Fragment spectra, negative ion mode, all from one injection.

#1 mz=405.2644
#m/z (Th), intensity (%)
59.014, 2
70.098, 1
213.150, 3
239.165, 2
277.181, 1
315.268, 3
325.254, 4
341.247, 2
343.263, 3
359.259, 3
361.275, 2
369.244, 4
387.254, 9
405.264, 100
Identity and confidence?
Composition C24H37O5-; not identified further. Class: Steroids and steroid derivatives. CE 27.5.
Annotated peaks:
405.264 precursor
387.254 C24H35O4-
369.244 C24H33O3-
361.275 C23H37O3-
359.259 C23H35O3-
325.254 C23H33O-
277.181 C17H25O3-
239.165 C14H23O3-
213.150 C12H21O3-
59.014 C2H3O2-

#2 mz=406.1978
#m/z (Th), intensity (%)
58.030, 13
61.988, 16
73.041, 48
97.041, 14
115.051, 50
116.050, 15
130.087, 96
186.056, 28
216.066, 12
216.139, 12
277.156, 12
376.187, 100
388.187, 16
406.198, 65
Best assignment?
Composition C20H28N3O6-; not identified further. Class: Polypeptides. CE 27.5.
Annotated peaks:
406.198 precursor
388.187 C20H26N3O5-
376.187 C19H26N3O5-
277.156 C15H21N2O3-
216.139 C14H18NO-
216.066 C12H10NO3-
186.056 C11H8NO2-
130.087 C6H12NO2-
116.050 C8H6N-
115.051 C4H7N2O2-
97.041 C4H5N2O-
73.041 C2H5N2O-
58.030 C2H4NO-

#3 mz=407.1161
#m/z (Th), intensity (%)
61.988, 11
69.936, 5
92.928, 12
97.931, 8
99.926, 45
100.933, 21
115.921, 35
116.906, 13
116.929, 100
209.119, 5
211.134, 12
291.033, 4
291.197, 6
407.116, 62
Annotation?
No confident match or formula. CE 27.5.

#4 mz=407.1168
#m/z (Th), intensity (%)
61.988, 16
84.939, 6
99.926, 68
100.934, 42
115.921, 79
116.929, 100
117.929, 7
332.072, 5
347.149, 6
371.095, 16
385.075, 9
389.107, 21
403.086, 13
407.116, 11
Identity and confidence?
No confident match or formula. CE 27.5.

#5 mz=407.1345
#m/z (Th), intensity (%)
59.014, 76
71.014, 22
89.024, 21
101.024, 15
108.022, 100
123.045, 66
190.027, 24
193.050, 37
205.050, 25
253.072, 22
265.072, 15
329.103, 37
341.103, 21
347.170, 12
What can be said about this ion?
Composition C20H23O9-; not identified further. CE 27.5.
Annotated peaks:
341.103 C19H17O6-
329.103 C18H17O6-
265.072 C13H13O6-
253.072 C12H13O6-
205.050 C11H9O4-
193.050 C10H9O4-
190.027 C10H6O4-•
123.045 C7H7O2-
108.022 C6H4O2-•
101.024 C4H5O3-
89.024 C3H5O3-
71.014 C3H3O2-
59.014 C2H3O2-

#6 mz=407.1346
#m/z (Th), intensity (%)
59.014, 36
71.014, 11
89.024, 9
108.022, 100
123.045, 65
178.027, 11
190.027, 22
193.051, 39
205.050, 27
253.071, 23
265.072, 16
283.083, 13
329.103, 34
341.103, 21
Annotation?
Likely formula C20H24O9 ([M-H]-, ion C20H23O9-). CE 27.5.
Annotated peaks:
341.103 C19H17O6-
329.103 C18H17O6-
283.083 C13H15O7-
265.072 C13H13O6-
253.071 C12H13O6-
205.050 C11H9O4-
193.051 C10H9O4-
190.027 C10H6O4-•
178.027 C9H6O4-•
123.045 C7H7O2-
108.022 C6H4O2-•
89.024 C3H5O3-
71.014 C3H3O2-
59.014 C2H3O2-

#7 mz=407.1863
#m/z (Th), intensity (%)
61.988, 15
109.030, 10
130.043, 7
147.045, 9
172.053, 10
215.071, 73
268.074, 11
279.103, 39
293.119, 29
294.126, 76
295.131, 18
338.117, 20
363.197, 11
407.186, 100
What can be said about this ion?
Composition C25H27O5-; not identified further. CE 27.5.
Annotated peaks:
407.186 precursor
363.197 C24H27O3-
338.117 C20H18O5-•
294.126 C19H18O3-•
293.119 C19H17O3-
279.103 C18H15O3-
268.074 C16H12O4-•
215.071 C13H11O3-
172.053 C11H8O2-•
147.045 C9H7O2-
109.030 C6H5O2-

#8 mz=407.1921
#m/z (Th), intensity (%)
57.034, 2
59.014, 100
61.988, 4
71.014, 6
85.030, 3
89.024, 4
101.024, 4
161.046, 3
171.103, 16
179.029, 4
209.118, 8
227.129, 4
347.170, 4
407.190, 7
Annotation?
Composition C18H31O10-; not identified further. CE 27.5.
Annotated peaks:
407.190 precursor
227.129 C12H19O4-
209.118 C12H17O3-
171.103 C9H15O3-
101.024 C4H5O3-
89.024 C3H5O3-
71.014 C3H3O2-
59.014 C2H3O2-

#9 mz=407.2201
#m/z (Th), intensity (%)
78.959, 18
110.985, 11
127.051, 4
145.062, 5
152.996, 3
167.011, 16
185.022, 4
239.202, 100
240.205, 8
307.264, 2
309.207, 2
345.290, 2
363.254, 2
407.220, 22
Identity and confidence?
Not annotated. CE 27.5.

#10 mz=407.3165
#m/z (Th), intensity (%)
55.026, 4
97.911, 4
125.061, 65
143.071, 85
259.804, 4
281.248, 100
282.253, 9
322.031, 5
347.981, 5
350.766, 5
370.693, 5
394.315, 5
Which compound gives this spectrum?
Composition C25H43O4-; not identified further. Class: Fatty Acyls. CE 27.5.
Annotated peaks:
281.248 C18H33O2-
143.071 C7H11O3-
125.061 C7H9O2-

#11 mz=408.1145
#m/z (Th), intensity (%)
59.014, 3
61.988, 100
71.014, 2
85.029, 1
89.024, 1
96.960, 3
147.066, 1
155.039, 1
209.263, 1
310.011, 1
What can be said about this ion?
Formula only (level 4): ion C15H22NO12-; adduct uncertain. CE 27.5.

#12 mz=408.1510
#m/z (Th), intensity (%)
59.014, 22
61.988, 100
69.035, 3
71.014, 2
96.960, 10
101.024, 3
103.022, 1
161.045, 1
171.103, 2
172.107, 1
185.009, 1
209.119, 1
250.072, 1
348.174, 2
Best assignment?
Unassigned. CE 27.5.

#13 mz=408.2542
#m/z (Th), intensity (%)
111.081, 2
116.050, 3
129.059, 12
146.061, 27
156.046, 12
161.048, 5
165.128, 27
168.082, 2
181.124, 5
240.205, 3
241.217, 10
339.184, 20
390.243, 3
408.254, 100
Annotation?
Tentative composition C26H34NO3-. CE 27.5.
Annotated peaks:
408.254 precursor
339.184 C21H25NO3-•
181.124 C11H17O2-
168.082 C12H10N-
165.128 C11H17O-
161.048 C9H7NO2-•
156.046 C10H6NO-
146.061 C9H8NO-
129.059 C9H7N-•
116.050 C8H6N-
111.081 C7H11O-

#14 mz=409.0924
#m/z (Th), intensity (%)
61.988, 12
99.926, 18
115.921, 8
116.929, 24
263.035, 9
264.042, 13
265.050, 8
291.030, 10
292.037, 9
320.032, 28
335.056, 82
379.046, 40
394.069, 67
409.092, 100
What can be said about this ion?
Composition C22H17O8-; not identified further. CE 27.5.
Annotated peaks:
409.092 precursor
394.069 C21H14O8-•
379.046 C20H11O8-
335.056 C19H11O6-
265.050 C16H9O4-

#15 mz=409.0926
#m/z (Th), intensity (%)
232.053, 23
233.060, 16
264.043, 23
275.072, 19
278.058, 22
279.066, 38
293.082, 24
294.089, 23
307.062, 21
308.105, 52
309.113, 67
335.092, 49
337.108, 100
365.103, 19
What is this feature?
Likely formula C22H18O8 ([M-H]-, ion C22H17O8-). CE 27.5.
Annotated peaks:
365.103 C21H17O6-
337.108 C20H17O5-
335.092 C20H15O5-
309.113 C19H17O4-
308.105 C19H16O4-•
307.062 C18H11O5-
294.089 C18H14O4-•
293.082 C18H13O4-
279.066 C17H11O4-
278.058 C17H10O4-•
275.072 C18H11O3-
233.060 C16H9O2-

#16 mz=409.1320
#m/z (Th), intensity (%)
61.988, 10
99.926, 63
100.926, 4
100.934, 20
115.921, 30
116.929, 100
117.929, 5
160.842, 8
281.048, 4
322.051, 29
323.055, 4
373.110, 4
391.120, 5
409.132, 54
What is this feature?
No annotation. CE 27.5.

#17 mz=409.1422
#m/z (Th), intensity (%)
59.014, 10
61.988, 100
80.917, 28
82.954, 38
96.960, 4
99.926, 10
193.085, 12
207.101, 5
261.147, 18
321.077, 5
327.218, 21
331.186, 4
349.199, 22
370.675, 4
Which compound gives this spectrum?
Unassigned. CE 27.5.

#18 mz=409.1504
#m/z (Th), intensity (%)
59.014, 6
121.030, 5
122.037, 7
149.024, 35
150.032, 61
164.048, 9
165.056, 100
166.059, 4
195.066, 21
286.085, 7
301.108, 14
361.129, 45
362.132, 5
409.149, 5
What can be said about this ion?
Likely formula C20H26O9 ([M-H]-, ion C20H25O9-). CE 27.5.
Ranked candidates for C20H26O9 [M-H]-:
COc1cc(C(O)C(CO)Oc2ccc(C(O)C(O)CO)cc2OC)ccc1O, p=49%
none of these, p=51%
Annotated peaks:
409.149 precursor
361.129 C19H21O7-
301.108 C17H17O5-
195.066 C10H11O4-
165.056 C9H9O3-
150.032 C8H6O3-•
149.024 C8H5O3-
121.030 C7H5O2-
59.014 C2H3O2-

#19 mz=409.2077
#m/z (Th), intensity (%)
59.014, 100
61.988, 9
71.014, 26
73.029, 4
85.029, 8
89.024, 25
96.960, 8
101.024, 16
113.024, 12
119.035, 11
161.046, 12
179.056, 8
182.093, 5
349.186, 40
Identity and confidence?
Composition C18H33O10-; not identified further. CE 27.5.
Annotated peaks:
349.186 C16H29O8-
179.056 C6H11O6-
161.046 C6H9O5-
119.035 C4H7O4-
113.024 C5H5O3-
101.024 C4H5O3-
89.024 C3H5O3-
85.029 C4H5O2-
73.029 C3H5O2-
71.014 C3H3O2-
59.014 C2H3O2-

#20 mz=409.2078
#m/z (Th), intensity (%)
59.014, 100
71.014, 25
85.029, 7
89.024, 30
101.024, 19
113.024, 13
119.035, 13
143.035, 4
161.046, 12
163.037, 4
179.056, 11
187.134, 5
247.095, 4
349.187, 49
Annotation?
Composition C18H33O10-; not identified further. CE 27.5.
Annotated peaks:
349.187 C16H29O8-
187.134 C10H19O3-
179.056 C6H11O6-
161.046 C6H9O5-
119.035 C4H7O4-
113.024 C5H5O3-
101.024 C4H5O3-
89.024 C3H5O3-
85.029 C4H5O2-
71.014 C3H3O2-
59.014 C2H3O2-

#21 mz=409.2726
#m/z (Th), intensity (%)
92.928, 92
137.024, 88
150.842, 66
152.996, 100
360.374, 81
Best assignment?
No annotation. CE 27.5.

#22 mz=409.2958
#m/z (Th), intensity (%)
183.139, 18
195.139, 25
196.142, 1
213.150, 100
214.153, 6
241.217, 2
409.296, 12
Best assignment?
Composition C24H41O5-; not identified further. CE 27.5.
Annotated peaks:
409.296 precursor
213.150 C12H21O3-
195.139 C12H19O2-
183.139 C11H19O2-

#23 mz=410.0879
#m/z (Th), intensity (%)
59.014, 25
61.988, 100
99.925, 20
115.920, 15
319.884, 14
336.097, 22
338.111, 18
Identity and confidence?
No confident match or formula. CE 27.5.

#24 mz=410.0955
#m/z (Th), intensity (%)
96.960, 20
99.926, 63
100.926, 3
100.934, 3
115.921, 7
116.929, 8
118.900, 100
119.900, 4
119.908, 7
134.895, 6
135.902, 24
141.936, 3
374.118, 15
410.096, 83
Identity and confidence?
No annotation. CE 27.5.

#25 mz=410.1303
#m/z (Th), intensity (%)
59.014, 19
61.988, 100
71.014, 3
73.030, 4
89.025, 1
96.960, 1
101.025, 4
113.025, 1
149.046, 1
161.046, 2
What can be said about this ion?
Precursor ion composition C15H24NO12-; no structure assigned. CE 27.5.
Annotated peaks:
73.030 C3H5O2-
59.014 C2H3O2-

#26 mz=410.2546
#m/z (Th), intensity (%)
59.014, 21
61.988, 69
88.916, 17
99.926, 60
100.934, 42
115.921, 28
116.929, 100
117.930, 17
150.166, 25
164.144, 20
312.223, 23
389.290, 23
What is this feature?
No confident match or formula. CE 27.5.

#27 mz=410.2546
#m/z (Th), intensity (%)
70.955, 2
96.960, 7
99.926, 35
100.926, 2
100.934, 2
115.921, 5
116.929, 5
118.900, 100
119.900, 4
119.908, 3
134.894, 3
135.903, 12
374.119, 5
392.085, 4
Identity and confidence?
Unassigned. CE 27.5.

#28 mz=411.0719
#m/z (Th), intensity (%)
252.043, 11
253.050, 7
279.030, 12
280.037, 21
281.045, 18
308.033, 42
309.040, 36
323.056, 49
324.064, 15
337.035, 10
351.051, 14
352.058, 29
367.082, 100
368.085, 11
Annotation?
Composition C21H15O9-; not identified further. CE 27.5.
Annotated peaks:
367.082 C20H15O7-
352.058 C19H12O7-•
351.051 C19H11O7-
324.064 C18H12O6-•
323.056 C18H11O6-
281.045 C16H9O5-
253.050 C15H9O4-
252.043 C15H8O4-•

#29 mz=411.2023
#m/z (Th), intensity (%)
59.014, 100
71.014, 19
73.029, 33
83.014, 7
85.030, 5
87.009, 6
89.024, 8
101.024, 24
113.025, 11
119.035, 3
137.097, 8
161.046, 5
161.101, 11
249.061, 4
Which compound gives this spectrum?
Likely formula C21H32O8 ([M-H]-, ion C21H31O8-). CE 27.5.
Ranked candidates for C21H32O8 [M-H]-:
CC(=O)OCC1OC(OC(C)C=CC2C(C)=CC(=O)CC2(C)C)C(O)C(O)C1O, p=29%
CC(=O)OC1C(OC(C)C=CC2C(C)=CC(=O)CC2(C)C)OC(CO)C(O)C1O (in silico), p=3%
none of these, p=68%
Annotated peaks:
249.061 C9H13O8-
161.046 C6H9O5-
137.097 C9H13O-
113.025 C5H5O3-
101.024 C4H5O3-
89.024 C3H5O3-
87.009 C3H3O3-
85.030 C4H5O2-
83.014 C4H3O2-
73.029 C3H5O2-
71.014 C3H3O2-
59.014 C2H3O2-

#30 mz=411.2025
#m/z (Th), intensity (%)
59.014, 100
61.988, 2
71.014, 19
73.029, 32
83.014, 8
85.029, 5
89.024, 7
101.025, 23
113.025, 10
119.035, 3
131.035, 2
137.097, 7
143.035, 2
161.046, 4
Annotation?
Likely formula C21H32O8 ([M-H]-, ion C21H31O8-). CE 27.5.
Ranked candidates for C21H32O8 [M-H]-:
CC(=O)OCC1OC(OC(C)C=CC2C(C)=CC(=O)CC2(C)C)C(O)C(O)C1O, p=29%
CC(=O)OC1C(OC(C)C=CC2C(C)=CC(=O)CC2(C)C)OC(CO)C(O)C1O (in silico), p=3%
none of these, p=68%
Annotated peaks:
161.046 C6H9O5-
137.097 C9H13O-
113.025 C5H5O3-
101.025 C4H5O3-
89.024 C3H5O3-
85.029 C4H5O2-
83.014 C4H3O2-
73.029 C3H5O2-
71.014 C3H3O2-
59.014 C2H3O2-

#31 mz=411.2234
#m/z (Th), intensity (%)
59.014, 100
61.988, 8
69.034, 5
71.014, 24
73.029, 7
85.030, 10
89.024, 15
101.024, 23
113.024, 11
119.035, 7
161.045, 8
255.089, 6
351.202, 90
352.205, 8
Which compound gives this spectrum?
Composition C18H35O10-; not identified further. Class: Fatty Acyls. CE 27.5.
Annotated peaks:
351.202 C16H31O8-
161.045 C6H9O5-
119.035 C4H7O4-
113.024 C5H5O3-
101.024 C4H5O3-
89.024 C3H5O3-
85.030 C4H5O2-
73.029 C3H5O2-
71.014 C3H3O2-
69.034 C4H5O-
59.014 C2H3O2-

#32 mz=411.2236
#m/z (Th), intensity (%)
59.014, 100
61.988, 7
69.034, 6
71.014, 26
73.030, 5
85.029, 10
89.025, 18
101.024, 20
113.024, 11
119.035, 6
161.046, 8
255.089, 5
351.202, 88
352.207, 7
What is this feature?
Composition C18H35O10-; not identified further. Class: Fatty Acyls. CE 27.5.
Annotated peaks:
351.202 C16H31O8-
161.046 C6H9O5-
119.035 C4H7O4-
113.024 C5H5O3-
101.024 C4H5O3-
89.025 C3H5O3-
85.029 C4H5O2-
73.030 C3H5O2-
71.014 C3H3O2-
69.034 C4H5O-
59.014 C2H3O2-

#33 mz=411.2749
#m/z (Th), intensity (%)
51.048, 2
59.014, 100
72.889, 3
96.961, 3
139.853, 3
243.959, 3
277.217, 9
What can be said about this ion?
Likely formula C23H40O6 ([M-H]-, ion C23H39O6-). CE 27.5.
Annotated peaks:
277.217 C18H29O2-
59.014 C2H3O2-

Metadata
Source given for the study: Rostellularia procumbens
Instrument: Q Exactive
Dataset: Reference metabolome of Rostellularia procumbens, several tissues, redundant spectra removed
